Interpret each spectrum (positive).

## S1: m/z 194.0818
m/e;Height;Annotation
84.082;30.8;
98.061;14.3;C5H8NO+ (loss of C5H4O2)
106.066;57.9;C7H8N+ (loss of C3H4O3)
107.050;15.0;C7H7O+ (loss of C3H5NO2)
135.045;22.0;C8H7O2+ (loss of C2H5NO)
148.076;16.7;C9H10NO+ (loss of CH2O2)
149.072;21.4;
152.071;100.0;C8H10NO2+ (loss of C2H2O)
165.055;25.2;C9H9O3+ (loss of CH3N)
194.082;42.4;precursor
Call: Composition C10H12NO3+; not identified further. Elutes at 4.2 min.

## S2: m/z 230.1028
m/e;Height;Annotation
69.034;34.9;C4H5O+
70.066;100.0;C4H8N+
71.069;38.9;
80.050;39.5;C5H6N+
86.061;29.8;C4H8NO+
97.029;47.4;C5H5O2+
98.061;41.9;C5H8NO+
130.050;58.4;C5H8NO3+
152.071;59.9;C8H10NO2+ (loss of C2H6O3)
212.093;35.8;C10H14NO4+ (loss of H2O)
Call: Composition C10H16NO5+; not identified further. Elutes at 4.3 min.
Chance of each structure for C10H17NO6 [M+H-H2O]+: Linamarin, CC(C)(C#N)OC1OC(CO)C(O)C(O)C1O: 24%; none of these: 76%

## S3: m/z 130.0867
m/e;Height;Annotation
67.055;3.3;
70.066;2.8;
84.045;15.1;C4H6NO+ (loss of C2H6O)
84.082;100.0;C5H10N+ (loss of CH2O2)
85.066;2.4;
85.085;9.9;
95.050;2.9;
103.055;2.8;
112.076;2.9;
130.087;43.4;precursor
Call: Composition C6H12NO2+; not identified further. Class: Carboxylic acids and derivatives. Elutes at 3.9 min.

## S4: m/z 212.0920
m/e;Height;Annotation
70.066;100.0;C4H8N+
98.061;21.8;C5H8NO+
116.071;19.4;C5H10NO2+ (loss of C5H4O2)
138.092;33.5;C8H12NO+ (loss of C2H2O3)
151.040;19.2;C8H7O3+ (loss of C2H7NO)
152.071;31.8;C8H10NO2+ (loss of C2H4O2)
166.087;23.8;C9H12NO2+ (loss of CH2O2)
184.098;22.5;C9H14NO3+ (loss of CO)
194.082;29.8;C10H12NO3+ (loss of H2O)
212.093;59.2;precursor
Call: Composition C10H14NO4+; not identified further. Elutes at 4.8 min.

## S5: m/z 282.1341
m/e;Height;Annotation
87.045;50.5;C4H7O2+
89.060;16.7;C4H9O2+
112.076;100.0;C6H10NO+
114.962;22.4;
123.045;15.6;C7H7O2+
146.060;38.6;C9H8NO+
178.087;24.3;C10H12NO2+
232.097;21.3;C13H14NO3+ (loss of CH6O2)
264.124;37.4;C14H18NO4+ (loss of H2O)
282.133;97.8;precursor
Call: Likely formula C14H19NO5 ([M+H]+, ion C14H20NO5+). Elutes at 5.2 min.

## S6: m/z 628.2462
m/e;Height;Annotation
85.029;46.3;C4H5O2+
91.040;6.5;C3H7O3+
107.050;100.0;C7H7O+
108.053;6.2;
127.040;23.5;C6H7O3+
145.050;25.0;C6H9O4+
163.061;69.0;C6H11O5+
224.038;7.1;
325.114;44.1;C12H21O10+
326.117;5.4;
Call: Likely formula C25H38O17 ([M+NH4]+, ion C25H42NO17+). Class: Organooxygen compounds. Elutes at 3.9 min.

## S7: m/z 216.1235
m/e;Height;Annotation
74.061;53.9;C3H8NO+
81.034;63.3;C5H5O+
99.045;48.0;C5H7O2+
110.061;61.6;C6H8NO+
111.045;49.7;C6H7O2+
116.071;98.5;C5H10NO2+
155.071;74.3;C8H11O3+ (loss of C2H7NO)
173.082;51.1;C8H13O4+ (loss of C2H5N)
198.114;63.1;C10H16NO3+ (loss of H2O)
216.124;100.0;precursor
Call: Likely formula C10H17NO4 ([M+H]+, ion C10H18NO4+). Elutes at 4.2 min.

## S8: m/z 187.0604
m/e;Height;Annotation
69.034;43.9;C4H5O+
81.034;64.8;C5H5O+
83.014;10.6;C4H3O2+
85.029;87.5;C4H5O2+
97.029;10.6;C5H5O2+ (loss of C3H6O3)
99.045;19.8;C5H7O2+ (loss of C3H4O3)
109.029;19.6;C6H5O2+ (loss of C2H6O3)
127.039;43.5;C6H7O3+ (loss of C2H4O2)
146.061;17.1;
187.061;100.0;precursor
Call: Composition C8H11O5+; not identified further. Elutes at 4.6 min.
Chance of each structure: CC(=O)OC1C2OCC(O2)C(O)C1O as [M+H-H2O]+: 15%; CC(=O)OC1C(O)C2COC(O2)C1O as [M+H-H2O]+: 12%; CC(=O)OC1C2OCC(O2)C2OC21 as [M+H]+: 3%; none of these: 70%

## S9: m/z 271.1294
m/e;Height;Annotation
83.050;25.4;C5H7O+
101.060;36.7;C5H9O2+
107.050;100.0;C7H7O+
129.055;30.4;C6H9O3+
131.086;26.4;C10H11+
147.055;41.2;C8H7N2O+
151.087;64.3;C8H11N2O+
165.066;43.0;C8H9N2O2+
193.098;44.8;C10H13N2O2+ (loss of C2H6O3)
271.130;34.4;precursor
Call: Ion formula probably C12H19N2O5+. Elutes at 5.1 min.

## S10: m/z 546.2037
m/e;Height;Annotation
69.034;19.3;C4H5O+
81.034;22.8;C5H5O+
85.029;55.9;C4H5O2+
97.029;18.9;C5H5O2+
109.029;34.0;C6H5O2+
126.067;86.9;
127.040;43.7;C6H7O3+
163.061;25.9;C6H11O5+
187.061;100.0;C8H11O5+
205.071;71.2;C8H13O6+
Call: Likely formula C20H32O16 ([M+NH4]+, ion C20H36NO16+). Elutes at 4.8 min.

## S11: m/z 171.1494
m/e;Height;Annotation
72.045;32.4;C3H6NO+ (loss of C6H13N)
72.082;100.0;C4H10N+ (loss of C5H9NO)
81.071;14.0;C6H9+ (loss of C3H10N2O)
89.072;34.7;C3H9N2O+ (loss of C6H10)
97.065;11.1;C6H9O+ (loss of C3H10N2)
101.024;20.2;
125.060;27.3;
126.055;17.9;
154.087;23.0;
171.150;37.9;precursor
Call: Likely formula C9H18N2O ([M+H]+, ion C9H19N2O+). Elutes at 5.3 min.

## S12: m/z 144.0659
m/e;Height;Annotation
69.034;36.3;C4H5O+ (loss of C2H5NO2)
71.050;25.9;C4H7O+ (loss of C2H3NO2)
85.029;65.6;C4H5O2+ (loss of C2H5NO)
97.029;20.0;C5H5O2+ (loss of CH5NO)
98.061;48.4;C5H8NO+ (loss of CH2O2)
98.097;31.7;
99.045;65.0;C5H7O2+ (loss of CH3NO)
126.056;26.4;C6H8NO2+ (loss of H2O)
127.040;32.2;C6H7O3+ (loss of NH3)
144.066;100.0;precursor
Call: Composition C6H10NO3+; not identified further. Elutes at 4.0 min.

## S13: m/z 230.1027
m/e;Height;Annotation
69.034;68.1;C4H5O+
72.082;79.2;C4H10N+
81.034;59.5;C5H5O+
98.061;45.8;C5H8NO+
107.050;52.8;C7H7O+
125.108;53.3;
127.040;44.2;C6H7O3+
184.097;68.5;C9H14NO3+ (loss of CH2O2)
212.092;100.0;C10H14NO4+ (loss of H2O)
212.119;86.9;
Call: Composition C10H16NO5+; not identified further. Elutes at 5.4 min.

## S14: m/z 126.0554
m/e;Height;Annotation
69.034;9.0;C4H5O+ (loss of C2H3NO)
80.050;8.2;C5H6N+ (loss of CH2O2)
81.034;14.3;C5H5O+ (loss of CH3NO)
85.029;6.1;C4H5O2+ (loss of C2H3N)
97.029;3.7;C5H5O2+ (loss of CH3N)
99.045;4.8;C5H7O2+ (loss of HCN)
108.045;50.3;C6H6NO+ (loss of H2O)
109.029;12.4;C6H5O2+ (loss of NH3)
109.048;5.7;
126.056;100.0;precursor
Call: Composition C6H8NO2+; not identified further. Elutes at 4.6 min.

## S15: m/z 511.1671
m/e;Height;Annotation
69.034;29.2;C4H5O+
81.034;38.1;C5H5O+
85.029;100.0;C4H5O2+
97.029;36.9;C5H5O2+
99.045;19.3;C5H7O2+
109.029;25.9;C6H5O2+
127.039;54.2;C6H7O3+
187.061;93.9;C8H11O5+
271.082;18.7;C12H15O7+
349.113;27.8;
Call: Composition C20H31O15+; not identified further. Elutes at 5.2 min.

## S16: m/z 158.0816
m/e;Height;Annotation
70.066;32.3;C4H8N+ (loss of C3H4O3)
71.050;77.6;C4H7O+ (loss of C3H5NO2)
86.061;28.6;C4H8NO+ (loss of C3H4O2)
87.069;29.6;
88.076;12.2;C4H10NO+ (loss of C3H2O2)
98.097;60.5;
112.076;100.0;C6H10NO+ (loss of CH2O2)
140.071;10.0;C7H10NO2+ (loss of H2O)
140.108;23.4;
158.082;39.2;precursor
Call: Likely formula C7H11NO3 ([M+H]+, ion C7H12NO3+). Elutes at 4.0 min.

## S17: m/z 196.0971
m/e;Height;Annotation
110.097;15.3;C7H12N+ (loss of C3H2O3)
120.081;17.9;C8H10N+ (loss of C2H4O3)
136.076;21.4;C8H10NO+ (loss of C2H4O2)
137.060;16.8;C8H9O2+ (loss of C2H5NO)
138.092;100.0;C8H12NO+ (loss of C2H2O2)
151.040;25.6;C8H7O3+ (loss of C2H7N)
152.071;12.9;C8H10NO2+ (loss of C2H4O)
178.087;15.0;C10H12NO2+ (loss of H2O)
180.066;39.5;C9H10NO3+ (loss of CH4)
196.098;47.3;precursor
Call: Likely formula C10H13NO3 ([M+H]+, ion C10H14NO3+). Elutes at 5.0 min.

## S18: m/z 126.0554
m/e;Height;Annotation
69.034;6.7;C4H5O+ (loss of C2H3NO)
80.050;8.4;C5H6N+ (loss of CH2O2)
81.034;10.2;C5H5O+ (loss of CH3NO)
81.071;2.3;
85.029;2.1;
85.066;6.3;
108.045;54.5;C6H6NO+ (loss of H2O)
109.029;9.0;C6H5O2+ (loss of NH3)
109.048;5.9;
126.056;100.0;precursor
Call: Composition C6H8NO2+; not identified further. Elutes at 3.8 min.

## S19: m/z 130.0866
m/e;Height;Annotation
67.055;4.0;
70.066;2.9;
84.045;5.2;C4H6NO+ (loss of C2H6O)
84.081;100.0;C5H10N+ (loss of CH2O2)
85.085;10.6;
91.055;4.7;
95.050;3.4;
103.055;7.1;
112.076;3.1;
130.087;42.0;precursor
Call: Likely formula C6H11NO2 ([M+H]+, ion C6H12NO2+). Elutes at 4.6 min.

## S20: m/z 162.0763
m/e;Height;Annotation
60.045;44.6;C2H6NO+
69.034;36.1;C4H5O+ (loss of C2H7NO3)
85.029;100.0;C4H5O2+ (loss of C2H7NO2)
86.024;34.4;C3H4NO2+ (loss of C3H8O2)
97.029;28.1;C5H5O2+ (loss of CH7NO2)
103.055;28.5;
116.071;28.3;C5H10NO2+ (loss of CH2O2)
131.050;57.4;
144.066;89.1;C6H10NO3+ (loss of H2O)
162.077;46.7;precursor
Call: Composition C6H12NO4+; not identified further. Elutes at 4.7 min.
Chance of each structure: 2-amino-3,4,5,6-tetrahydroxyhexanal, NC(C=O)C(O)C(O)C(O)CO as [M+H-H2O]+: 11%; Glucosamine, NC1C(O)OC(CO)C(O)C1O as [M+H-H2O]+: 5%; 3-amino-2,3-dideoxy-scyllo-inosose, NC1CC(=O)C(O)C(O)C1O as [M+H]+: 3%; none of these: 81%

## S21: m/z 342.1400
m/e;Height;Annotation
69.034;16.7;C4H5O+
70.066;14.1;
85.029;96.8;C4H5O2+
97.029;21.5;C5H5O2+
107.050;17.4;C7H7O+
107.061;37.4;
127.040;38.7;C6H7O3+
145.050;44.3;C6H9O4+
163.061;100.0;C6H11O5+
324.144;25.2;
Call: Composition C12H24NO10+; not identified further. Elutes at 3.9 min.

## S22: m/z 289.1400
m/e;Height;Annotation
69.071;28.6;C5H9+
84.045;100.0;C4H6NO+
107.050;32.6;C7H7O+
126.055;23.1;C6H8NO2+
129.066;37.5;C5H9N2O2+
130.050;95.8;C5H8NO3+
142.087;39.6;C7H12NO2+
143.071;36.7;C7H11O3+
253.118;33.6;
272.150;25.2;
Call: Likely formula C12H20N2O6 ([M+H]+, ion C12H21N2O6+). Class: Carboxylic acids and derivatives. Elutes at 3.6 min.
Chance of each structure for C12H20N2O6 [M+H]+: 7-[(4-amino-1-carboxy-4-oxobutyl)amino]-7-oxoheptanoic acid, NC(=O)CCC(NC(=O)CCCCCC(=O)O)C(=O)O (in silico): 12%; none of these: 88%

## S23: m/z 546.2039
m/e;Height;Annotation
69.034;24.9;C4H5O+
81.034;12.7;C5H5O+
85.029;70.2;C4H5O2+
97.029;25.8;C5H5O2+
109.029;39.2;C6H5O2+
127.039;47.1;C6H7O3+
145.050;19.5;C6H9O4+
163.061;32.3;C6H11O5+
187.061;100.0;C8H11O5+
205.071;82.8;C8H13O6+
Call: Likely formula C20H32O16 ([M+NH4]+, ion C20H36NO16+). Elutes at 4.0 min.

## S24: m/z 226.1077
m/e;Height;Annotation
100.113;14.3;
103.055;20.1;C8H7+
131.050;72.2;C9H7O+ (loss of C2H9NO3)
137.060;61.0;C8H9O2+ (loss of C3H7NO2)
163.076;73.6;C10H11O2+ (loss of CH5NO2)
164.080;10.4;
191.071;100.0;C11H11O3+ (loss of H2O + NH3)
192.074;17.1;
209.081;47.1;
226.108;11.4;precursor
Call: Composition C11H16NO4+; not identified further. Elutes at 4.9 min.

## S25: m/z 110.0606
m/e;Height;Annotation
55.055;6.3;C4H7+ (loss of C2HNO)
65.039;2.6;C5H5+ (loss of CH3NO)
68.050;4.2;C4H6N+ (loss of C2H2O)
69.034;4.0;C4H5O+ (loss of C2H3N)
82.038;3.9;
82.066;7.6;C5H8N+ (loss of CO)
83.050;12.3;C5H7O+ (loss of HCN)
83.061;2.0;
93.070;1.9;
110.061;100.0;precursor
Call: Composition C6H8NO+; not identified further. Elutes at 4.9 min.

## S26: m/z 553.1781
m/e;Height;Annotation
69.034;32.9;C4H5O+
81.034;36.0;C5H5O+
85.029;80.4;C4H5O2+
97.029;44.6;C5H5O2+
99.045;19.5;C5H7O2+
107.050;27.8;C7H7O+
109.029;43.4;C6H5O2+
127.040;66.0;C6H7O3+
187.061;100.0;C8H11O5+
205.071;27.8;C8H13O6+
Call: Composition C22H33O16+; not identified further. Elutes at 4.4 min.

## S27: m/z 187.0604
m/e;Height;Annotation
69.034;47.8;C4H5O+
81.034;64.0;C5H5O+
83.014;11.7;C4H3O2+
85.029;87.3;C4H5O2+
97.029;12.2;C5H5O2+ (loss of C3H6O3)
99.045;19.2;C5H7O2+ (loss of C3H4O3)
109.029;17.3;C6H5O2+ (loss of C2H6O3)
127.040;37.9;C6H7O3+ (loss of C2H4O2)
146.061;30.0;
187.061;100.0;precursor
Call: Composition C8H11O5+; not identified further. Possibly formed in the source. Elutes at 5.4 min.

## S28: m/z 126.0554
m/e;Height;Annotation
69.034;11.2;C4H5O+ (loss of C2H3NO)
80.050;7.2;C5H6N+ (loss of CH2O2)
81.034;12.6;C5H5O+ (loss of CH3NO)
81.071;6.2;
85.029;6.6;C4H5O2+ (loss of C2H3N)
99.045;4.4;C5H7O2+ (loss of HCN)
108.045;46.7;C6H6NO+ (loss of H2O)
109.029;10.5;C6H5O2+ (loss of NH3)
109.048;5.9;
126.055;100.0;precursor
Call: Composition C6H8NO2+; not identified further. Elutes at 5.4 min.

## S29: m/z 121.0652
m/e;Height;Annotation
65.039;5.7;C5H5+ (loss of C3H4O)
66.047;33.5;
79.055;5.4;C6H7+ (loss of C2H2O)
91.055;5.7;C7H7+ (loss of CH2O)
93.071;13.4;C7H9+ (loss of CO)
94.042;100.0;C6H6O+•
94.066;6.3;
103.055;5.1;C8H7+ (loss of H2O)
105.070;3.9;
121.065;14.7;precursor
Call: Composition C8H9O+; not identified further. Elutes at 4.8 min.

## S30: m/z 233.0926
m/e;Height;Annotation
73.029;23.9;C3H5O2+
74.061;100.0;C3H8NO+
81.034;29.7;C5H5O+
84.045;23.6;C4H6NO+
86.097;27.6;
107.050;25.0;C7H7O+
188.092;31.4;
215.082;44.4;C12H11N2O2+ (loss of H2O)
216.066;28.7;C12H10NO3+ (loss of NH3)
233.093;86.8;precursor
Call: Composition C12H13N2O3+; not identified further. Elutes at 3.7 min.

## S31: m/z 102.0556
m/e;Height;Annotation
56.050;15.0;C3H6N+ (loss of CH2O2)
57.034;9.4;C3H5O+ (loss of CH3NO)
60.045;79.7;C2H6NO+ (loss of C2H2O)
74.061;12.8;C3H8NO+ (loss of CO)
84.045;9.2;C4H6NO+ (loss of H2O)
84.082;13.2;
85.029;41.3;C4H5O2+ (loss of NH3)
86.097;5.9;
87.069;9.9;
102.056;100.0;precursor
Call: Composition C4H8NO2+; not identified further. Elutes at 4.4 min.

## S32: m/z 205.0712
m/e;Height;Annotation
69.034;63.1;C4H5O+
81.034;74.1;C5H5O+
85.029;100.0;C4H5O2+
97.029;56.2;C5H5O2+
99.045;21.4;C5H7O2+
109.029;38.7;C6H5O2+ (loss of C2H8O4)
116.053;21.6;
127.040;46.5;C6H7O3+ (loss of C2H6O3)
149.024;31.8;
188.071;18.4;
Call: Composition C8H13O6+; not identified further. Elutes at 4.2 min.

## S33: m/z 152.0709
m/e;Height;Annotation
69.034;25.7;C4H5O+ (loss of C4H5NO)
79.055;29.9;C6H7+ (loss of C2H3NO2)
95.050;21.8;C6H7O+ (loss of C2H3NO)
96.045;100.0;C5H6NO+ (loss of C3H4O)
107.050;41.2;C7H7O+ (loss of CH3NO)
108.045;30.5;C6H6NO+ (loss of C2H4O)
125.071;30.9;
135.044;22.9;C8H7O2+ (loss of NH3)
135.092;30.6;
152.071;85.1;precursor
Call: Composition C8H10NO2+; not identified further. Elutes at 3.4 min.

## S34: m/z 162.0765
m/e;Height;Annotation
60.045;53.3;C2H6NO+
69.034;41.0;C4H5O+ (loss of C2H7NO3)
85.029;93.3;C4H5O2+ (loss of C2H7NO2)
86.024;40.7;C3H4NO2+ (loss of C3H8O2)
97.029;23.8;C5H5O2+ (loss of CH7NO2)
98.061;31.4;C5H8NO+ (loss of CH2O2 + H2O)
116.071;31.3;C5H10NO2+ (loss of CH2O2)
126.056;29.3;C6H8NO2+ (loss of 2 H2O)
144.066;100.0;C6H10NO3+ (loss of H2O)
162.077;50.8;precursor
Call: Composition C6H12NO4+; not identified further. Elutes at 3.9 min.
Chance of each structure: 2-amino-3,4,5,6-tetrahydroxyhexanal, NC(C=O)C(O)C(O)C(O)CO as [M+H-H2O]+: 11%; Glucosamine, NC1C(O)OC(CO)C(O)C1O as [M+H-H2O]+: 5%; 3-amino-2,3-dideoxy-scyllo-inosose, NC1CC(=O)C(O)C(O)C1O as [M+H]+: 3%; none of these: 81%

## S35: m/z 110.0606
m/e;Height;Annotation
55.055;7.1;C4H7+ (loss of C2HNO)
65.039;4.0;C5H5+ (loss of CH3NO)
67.042;1.3;
68.050;4.2;C4H6N+ (loss of C2H2O)
69.034;3.4;C4H5O+ (loss of C2H3N)
82.053;1.1;
82.066;7.3;C5H8N+ (loss of CO)
83.050;16.8;C5H7O+ (loss of HCN)
93.046;1.4;
110.061;100.0;precursor
Call: Composition C6H8NO+; not identified further. Elutes at 4.1 min.

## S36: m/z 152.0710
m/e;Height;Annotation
79.055;5.8;C6H7+ (loss of C2H3NO2)
81.071;8.9;C6H9+ (loss of C2HNO2)
96.082;25.6;C6H10N+ (loss of C2O2)
108.045;6.0;C6H6NO+ (loss of C2H4O)
111.045;5.9;C6H7O2+ (loss of C2H3N)
124.076;100.0;C7H10NO+ (loss of CO)
125.060;6.3;C7H9O2+ (loss of HCN)
125.071;4.6;
125.080;14.8;
152.071;55.6;precursor
Call: Composition C8H10NO2+; not identified further. Elutes at 4.2 min.

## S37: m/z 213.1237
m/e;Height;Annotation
70.066;45.6;C4H8N+
82.066;55.5;C5H8N+
125.060;83.7;C7H9O2+ (loss of C3H8N2O)
135.092;52.2;C8H11N2+ (loss of C2H6O3)
149.108;35.7;C9H13N2+ (loss of CH2O2 + H2O)
177.103;75.8;C10H13N2O+ (loss of 2 H2O)
195.065;54.4;
195.114;50.0;C10H15N2O2+ (loss of H2O)
196.098;95.8;C10H14NO3+ (loss of NH3)
213.124;100.0;precursor
Call: Composition C10H17N2O3+; not identified further. Elutes at 4.5 min.

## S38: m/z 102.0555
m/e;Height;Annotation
56.050;16.2;C3H6N+ (loss of CH2O2)
57.034;8.0;C3H5O+ (loss of CH3NO)
60.045;79.3;C2H6NO+ (loss of C2H2O)
74.061;12.7;C3H8NO+ (loss of CO)
84.045;9.8;C4H6NO+ (loss of H2O)
84.081;12.3;
85.029;37.6;C4H5O2+ (loss of NH3)
85.065;6.9;
87.069;6.5;
102.056;100.0;precursor
Call: Composition C4H8NO2+; not identified further. Elutes at 5.2 min.

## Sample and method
Organism: Cyrtopodium glutiniferum
MS platform: Q Exactive Plus
Preparation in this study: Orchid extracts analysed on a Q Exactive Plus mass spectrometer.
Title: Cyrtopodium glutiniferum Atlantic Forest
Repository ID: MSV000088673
